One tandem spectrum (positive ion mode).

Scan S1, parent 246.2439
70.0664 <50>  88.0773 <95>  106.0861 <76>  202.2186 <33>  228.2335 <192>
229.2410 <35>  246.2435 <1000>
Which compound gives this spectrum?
Composition C14H32NO2+; not identified further. Observed at 303 s.
Assigned peaks: m/z 246.2435 C14H32NO2+ precursor | m/z 228.2335 C14H30NO+ (H2O lost) | m/z 202.2186 C12H28NO+ (C2H4O lost)

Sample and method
Source given for the study: food metagenome
Instrument: maXis
Preparation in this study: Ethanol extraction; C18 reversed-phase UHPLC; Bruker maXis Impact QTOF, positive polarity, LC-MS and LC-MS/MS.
This injection: setting: New York food; method: C18 RP-UHPLC, maXis Impact, positive mode; extract: ethanol; material: food
Data set: UrbanizationGradient Foods
